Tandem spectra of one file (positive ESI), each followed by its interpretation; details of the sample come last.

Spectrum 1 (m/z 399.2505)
S (> 30 %) at m/z 57.0340 [C3H5O+]	67.0547 [C5H7+]	79.0544 [C6H7+]	81.0699 [C6H9+]	91.0544 [C7H7+]	93.0699 [C7H9+]	105.0701 [C8H9+]	117.0698 [C9H9+]	119.0855 [C9H11+]	129.0700 [C10H9+]	131.0855 [C10H11+]	143.0854 [C11H11+].
M (5–30 %) at m/z 85.0651 [C5H9O+]	157.1014 [C12H13+].
Result: The ion is C25H35O4+. Estimated probability 0.96. RT 6.1 min.

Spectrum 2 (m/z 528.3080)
S (> 30 %) at m/z 62.0605 [C2H8NO+]	67.0547 [C5H7+]	93.0703 [C7H9+]	387.2910 [C25H39O3+].
M (5–30 %) at m/z 79.0544 [C6H7+]	81.0700 [C6H9+]	91.0544 [C7H7+]	95.0857 [C7H11+]	98.9842 [H4O4P+]	104.1072 [C5H14NO+]	105.0698 [C8H9+]	119.0856 [C9H11+]	131.0855 [C10H11+]	145.1010 [C11H13+].
Result: The ion is C27H47NO7P+. Class: Glycerophospholipids. Estimated probability 1.00. RT 6.1 min.

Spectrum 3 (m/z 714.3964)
S (> 30 %) at m/z 86.0966 [C5H12N+]	184.0734	531.3341.
M (5–30 %) at m/z 67.0545 [C5H7+]	81.0697 [C6H9+]	104.1070 [C5H14NO+]	146.9814 [C2H5NaO4P+]	150.9039	161.9275	350.9772	391.9281	532.3354	708.7996.
Result: The ion is C34H62NNaO11P+. Class: Glycerophospholipids. Estimated probability 0.93. RT 6.3 min.

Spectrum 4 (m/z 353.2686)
S (> 30 %) at m/z 57.0704 [C4H9+]	67.0546 [C5H7+]	71.0859 [C5H11+]	81.0700 [C6H9+]	95.0856 [C7H11+]	109.1012 [C8H13+]	169.1223 [C10H17O2+]	279.2318 [C18H31O2+ loss of C3H6O2]	353.2675 [precursor].
M (5–30 %) at m/z 93.0698 [C7H9+]	99.0804 [C6H11O+]	123.1168 [C9H15+]	127.1119 [C8H15O+]	135.1166 [C10H15+].
Result: The ion is C21H37O4+. Estimated probability 1.00. RT 6.3 min.

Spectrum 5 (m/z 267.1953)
S (> 30 %) at m/z 81.0701 [C6H9+]	95.0855 [C7H11+]	107.0855 [C8H11+]	109.0649 [C7H9O+]	119.0856 [C9H11+]	235.1693 [C15H23O2+ loss of CH4O].
M (5–30 %) at m/z 57.0340 [C3H5O+]	67.0546 [C5H7+]	79.0546 [C6H7+]	93.0699 [C7H9+]	121.1011 [C9H13+]	123.0802 [C8H11O+]	133.1012 [C10H13+]	199.1485 [C15H19+ loss of CH8O3].
Result: The ion is C16H27O3+. Estimated probability 0.99. RT 6.5 min.

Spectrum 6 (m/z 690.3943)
S (> 30 %) at m/z 86.0965 [C5H12N+]	184.0734	507.3291 [C27H48NaO7+].
M (5–30 %) at m/z 57.0704 [C4H9+]	71.0732	71.0859 [C5H11+]	81.0336 [C5H5O+]	124.9998	146.9817 [C2H5NaO4P+]	195.0625 [C8H12NaO4+]	313.2736 [C19H37O3+]	508.3315	631.3209 [C29H53NaO11P+ loss of C3H9N].
W (≤ 5 %) at m/z 95.0854.
Result: The ion is C32H62NNaO11P+. Estimated probability 0.97. RT 6.5 min.

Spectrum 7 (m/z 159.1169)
S (> 30 %) at m/z 117.0699 [C9H9+ loss of C3H6]	131.0856 [C10H11+ loss of C2H4]	159.1170 [precursor].
M (5–30 %) at m/z 76.9333	91.0543 [C7H7+ loss of C5H8]	105.0700 [C8H9+ loss of C4H6]	117.9596	135.9701.
W (≤ 5 %) at m/z 67.0546 [C5H7+ loss of C7H8]	79.0545 [C6H7+ loss of C6H8]	81.0701 [C6H9+ loss of C6H6]	94.9435	144.0937	157.1014.
Result: The ion is C12H15+. Estimated probability 0.96. RT 6.7 min.

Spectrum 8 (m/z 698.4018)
S (> 30 %) at m/z 86.0967 [C5H12N+]	146.9819 [C2H5NaO4P+]	184.0733	515.3374 [C31H47O6+].
M (5–30 %) at m/z 83.9878	104.1071 [C5H14NO+]	125.0004	161.0824	175.8373	199.9849	318.8458	516.3387	535.4210	639.3271 [C31H53NaO10P+ loss of C3H9N].
Result: The ion is C34H62NNaO10P+. Class: Glycerophospholipids. Estimated probability 0.95. RT 6.7 min.

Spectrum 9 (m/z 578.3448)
S (> 30 %) at m/z 184.0735 [C5H15NO4P+]	437.3265 [C26H45O5+].
M (5–30 %) at m/z 69.0701 [C5H9+]	71.0496 [C4H7O+]	81.0702 [C6H9+]	83.0857 [C6H11+]	86.0968 [C5H12N+]	95.0856 [C7H11+]	99.0441 [C5H7O2+]	438.3309.
W (≤ 5 %) at m/z 104.1070	109.1011	125.0001.
Result: The ion is C28H53NO9P+. Class: Glycerophospholipids. Estimated probability 0.96. RT 6.7 min.

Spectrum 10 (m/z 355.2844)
S (> 30 %) at m/z 57.0704 [C4H9+]	67.0546 [C5H7+]	69.0702 [C5H9+]	71.0858 [C5H11+]	81.0701 [C6H9+]	83.0857 [C6H11+]	95.0856 [C7H11+]	97.1012 [C7H13+]	109.1012 [C8H13+]	123.1169 [C9H15+]	155.1431	355.2849 [precursor].
M (5–30 %) at m/z 55.0547 [C4H7+]	245.2264 [C18H29+].
Result: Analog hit: MG 18:1 | [M+H]+ | delta -2.0157 | -H2. Formula C21H38O4, [M+H]+. Likely change: two fewer hydrogens (one more ring or double bond). Treat the relationship as a lead only. RT 6.8 min.

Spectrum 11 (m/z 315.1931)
S (> 30 %) at m/z 315.1933 [precursor].
M (5–30 %) at m/z 117.0700 [C9H9+]	129.0696 [C10H9+]	131.0854 [C10H11+]	143.0858 [C11H11+]	157.1011 [C12H13+]	171.1169 [C13H15+]	181.1016	185.0964	185.1326 [C14H17+]	199.1119	241.1949 [C18H25+ loss of H3NaO3]	265.1962	283.2048.
Result: The ion is C18H28NaO3+. Class: Fatty Acyls. Another ion of the same compound would help confirm this. Estimated probability 0.97. RT 6.9 min.

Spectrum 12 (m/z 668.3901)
S (> 30 %) at m/z 86.0966 [C5H12N+]	146.9818 [C2H5NaO4P+]	184.0736	485.3238.
M (5–30 %) at m/z 185.0764	341.3079	486.3302 [C24H50NNaO5P+]	609.3176 [C30H51NaO9P+ loss of C3H9N].
W (≤ 5 %) at m/z 85.0161	125.0000	209.8827	216.8124	378.9814	536.2826.
Result: The ion is C33H60NNaO9P+. Class: Glycerophospholipids. Estimated probability 0.93. RT 6.9 min.

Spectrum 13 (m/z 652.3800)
S (> 30 %) at m/z 184.0735 [C5H15NO4P+].
M (5–30 %) at m/z 71.0859 [C5H11+]	79.0544 [C6H7+]	86.0965 [C5H12N+]	97.0648 [C6H9O+]	107.0491 [C7H7O+]	111.0441 [C6H7O2+]	125.0000 [C2H6O4P+]	125.0598 [C7H9O2+]	153.0547 [C8H9O3+]	171.0655 [C8H11O4+]	185.0769	341.3028	511.3621 [C29H51O7+].
Result: The ion is C31H59NO11P+. Estimated probability 0.97. RT 7.0 min.

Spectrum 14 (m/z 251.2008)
S (> 30 %) at m/z 67.0546 [C5H7+]	71.0859 [C5H11+]	81.0701 [C6H9+]	95.0856 [C7H11+]	99.0806 [C6H11O+]	109.1013 [C8H13+]	141.0911	251.2008 [precursor].
M (5–30 %) at m/z 85.1013 [C6H13+]	93.0701 [C7H9+]	113.0962 [C7H13O+]	121.1013 [C9H13+]	123.1169 [C9H15+]	135.1170 [C10H15+].
Result: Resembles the [M+H-H2O]+ spectrum of FA 18:2;O (m/z 279.2319); the precursor differs by -C2H4. Ion formula C16H27O2+. Treat the relationship as a lead only. RT 7.1 min.

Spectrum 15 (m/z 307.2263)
S (> 30 %) at m/z 55.0184 [C3H3O+]	95.0856 [C7H11+]	123.0805 [C8H11O+]	125.0962 [C8H13O+]	219.1746	275.2004 [C18H27O2+ loss of CH4O]	307.2264 [precursor].
M (5–30 %) at m/z 55.0547 [C4H7+]	81.0701 [C6H9+]	93.0700 [C7H9+]	133.1012 [C10H13+]	137.0961 [C9H13O+]	151.1118 [C10H15O+]	177.1275 [C12H17O+].
Result: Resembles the [M+H-H2O]+ spectrum of FA 18:3;O2 (m/z 293.2111); the precursor differs by +CH2. Ion formula C19H31O3+. The link is tentative. RT 7.2 min.

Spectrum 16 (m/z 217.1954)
S (> 30 %) at m/z 133.1010 [C10H13+ loss of C6H12]	217.1954 [precursor].
M (5–30 %) at m/z 81.0701 [C6H9+]	91.0546 [C7H7+]	93.0701 [C7H9+]	95.0856 [C7H11+]	105.0700 [C8H9+]	109.1014 [C8H13+]	119.0856 [C9H11+ loss of C7H14]	121.1012 [C9H13+ loss of C7H12]	135.1170 [C10H15+ loss of C6H10]	147.1170 [C11H15+ loss of C5H10]	153.9377	161.1325 [C12H17+ loss of C4H8].
Result: The ion is C16H25+. Estimated probability 1.00. RT 7.2 min.

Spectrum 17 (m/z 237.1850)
S (> 30 %) at m/z 67.0546 [C5H7+]	81.0701 [C6H9+]	95.0856 [C7H11+]	109.1013 [C8H13+]	187.1481 [C14H19+ loss of CH6O2].
M (5–30 %) at m/z 79.0545 [C6H7+]	93.0702 [C7H9+]	107.0855 [C8H11+]	121.1013 [C9H13+]	131.0855	135.1167 [C10H15+]	163.1484 [C12H19+ loss of C3H6O2]	205.1593 [C14H21O+ loss of CH4O]	237.1850 [precursor].
Result: The ion is C15H25O2+. Estimated probability 1.00. RT 7.3 min.

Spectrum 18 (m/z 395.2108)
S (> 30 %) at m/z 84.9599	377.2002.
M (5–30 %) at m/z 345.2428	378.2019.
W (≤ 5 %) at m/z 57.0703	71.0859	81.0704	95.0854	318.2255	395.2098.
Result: Not annotated. RT 7.3 min.

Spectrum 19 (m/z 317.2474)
S (> 30 %) at m/z 91.0543 [C7H7+]	317.2473 [precursor].
M (5–30 %) at m/z 67.0546 [C5H7+]	81.0701 [C6H9+]	95.0855 [C7H11+]	105.0700 [C8H9+]	117.0698 [C9H9+]	119.0856 [C9H11+]	131.0856 [C10H11+]	133.1012 [C10H13+]	145.1014 [C11H13+]	183.1171	267.2104 [C20H27+ loss of CH6O2]	285.2210 [C20H29O+ loss of CH4O].
Result: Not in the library, but it fragments like 6-pentadeca-1,3,6,9-tetraenyloxan-2-one (CCCCCC=CCC=CCC=CC=CC1CCCC(=O)O1) offset by +14.0157 = +CH2. Likely C21H32O2, observed as [M+H]+. Suggests one more CH2 (methylated form or homolog). The link is tentative. RT 7.5 min.

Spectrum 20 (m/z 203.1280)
S (> 30 %) at m/z 97.1012 [C7H13+]	111.9683	112.9669	125.0963 [C8H13O+ loss of C2H6O3]	203.1287 [precursor].
M (5–30 %) at m/z 55.0548 [C4H7+]	83.0858 [C6H11+]	105.0699 [C8H9+ loss of C2H10O4]	107.0854 [C8H11+ loss of C2H8O4]	117.0699 [C9H9+ loss of CH10O4]	129.9794	130.9774	135.0805 [C9H11O+ loss of CH8O3]	153.0913 [C9H13O2+ loss of CH6O2].
Result: Ion C10H19O4+, likely [M+H]+ of C10H18O4; structure open. Estimated probability 0.98. RT 7.6 min.
Candidates for C10H18O4 [M+H]+, with the chance of each: COC(=O)CCCCCCCC(=O)O 0.52; Sebacic acid, O=C(O)CCCCCCCCC(=O)O 0.16; other 0.32

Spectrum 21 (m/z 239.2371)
S (> 30 %) at m/z 57.0704 [C4H9+]	67.0547 [C5H7+]	71.0858 [C5H11+]	81.0702 [C6H9+]	83.0857 [C6H11+]	85.1013 [C6H13+]	95.0856 [C7H11+].
M (5–30 %) at m/z 55.0548 [C4H7+]	69.0702 [C5H9+]	89.0597	97.1014 [C7H13+]	109.1011 [C8H13+]	192.9111	210.9218.
Result: The ion is C16H31O+. Class: Fatty Acyls. Estimated probability 1.00. RT 7.7 min.

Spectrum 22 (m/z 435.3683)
S (> 30 %) at m/z 89.0598	133.0859.
M (5–30 %) at m/z 86.0966	169.0267	184.0729	199.1958	239.1488 [C10H23O6+]	351.1461	359.4225.
W (≤ 5 %) at m/z 71.0857 [C5H11+]	95.0860 [C7H11+]	112.9999	169.1340	350.1067.
Result: Ion C24H51O6+, likely [M+H]+ of C24H50O6; structure open. Class: Organooxygen compounds. Estimated probability 0.94. RT 7.8 min.
Candidates for C24H50O6 [M+H]+, with the chance of each: CCCCCCCCCCCCCCOCCOCCOCCOCCOCCO 0.52; CCCCCCCCCCCCC(C)OCCOCCOCCOCCOCCO (in silico) 0.03; other 0.45

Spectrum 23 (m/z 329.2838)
S (> 30 %) at m/z 81.0701 [C6H9+]	95.0855 [C7H11+]	107.0856 [C8H11+]	109.1015 [C8H13+]	121.1013 [C9H13+]	133.1013 [C10H13+]	147.1172 [C11H15+]	149.1326 [C11H17+]	177.1640 [C13H21+]	271.2421	311.2721 [C23H35+ loss of H2O]	329.2838 [precursor].
M (5–30 %) at m/z 119.0854 [C9H11+]	175.1486 [C13H19+].
Result: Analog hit: 24(S)-hydroxycholesterol | CC(C)C(O)CCC(C)C1CCC2C3CC=C4CC(O)CCC4(C)C3CCC12C | [M+H-H2O]+ | delta -56.0626 | -C4H8. Ion formula C23H37O+. The formula is firmer than the structure. RT 8.2 min.

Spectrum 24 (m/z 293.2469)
S (> 30 %) at m/z 67.0545 [C5H7+]	81.0700 [C6H9+]	95.0855 [C7H11+]	109.1013 [C8H13+]	123.1171 [C9H15+].
M (5–30 %) at m/z 55.0546 [C4H7+]	69.0701 [C5H9+]	91.9090	93.0699 [C7H9+]	115.9238	121.1013 [C9H13+]	216.1154	243.2101 [C18H27+ loss of CH6O2]	293.2465 [precursor].
Result: The ion is C19H33O2+. Class: Fatty Acyls. Estimated probability 1.00. RT 8.3 min.

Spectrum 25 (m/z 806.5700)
S (> 30 %) at m/z 184.0734 [C5H15NO4P+].
M (5–30 %) at m/z 86.0965 [C5H12N+]	124.9992 [C2H6O4P+]	146.9817	185.0772.
W (≤ 5 %) at m/z 57.0555	279.8555	290.7207.
Result: Lipid PC 38:6 (C46H80NO8P, [M+H]+); chains and positions are not fixed. Estimated probability 0.95. RT 8.4 min.

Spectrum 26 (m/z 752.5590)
S (> 30 %) at m/z 67.0544 [C5H7+]	79.0543 [C6H7+]	81.0701 [C6H9+]	91.0544 [C7H7+]	93.0697 [C7H9+]	95.0856 [C7H11+]	294.3144 [C20H40N+]	361.2736 [C23H37O3+]	392.2931 [C20H43NO4P+].
M (5–30 %) at m/z 69.0702 [C5H9+]	105.0698 [C8H9+]	119.0854 [C9H11+]	121.1011 [C9H13+]	133.1013 [C10H13+].
Result: The ion is C43H79NO7P+. Class: Glycerophospholipids. Estimated probability 1.00. RT 8.8 min.

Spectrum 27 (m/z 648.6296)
S (> 30 %) at m/z 264.2682 [C18H34N+].
M (5–30 %) at m/z 252.2678 [C17H34N+]	265.2723	282.2787 [C18H36NO+].
W (≤ 5 %) at m/z 57.0703	79.9524	95.0856 [C7H11+]	220.9180	351.7862	355.6662	552.8166.
Result: [M+H]+ of Cer 18:1;O2/24:1, C42H81NO3 (rule-based lipid annotation). RT 9.8 min.

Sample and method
Sample origin: Mus musculus
MS platform: Q Exactive
Preparation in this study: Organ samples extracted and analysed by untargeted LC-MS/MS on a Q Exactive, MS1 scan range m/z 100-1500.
Sex: female
Material: heart
Data set: ABX 3D Mouse Plates 22-28
Repository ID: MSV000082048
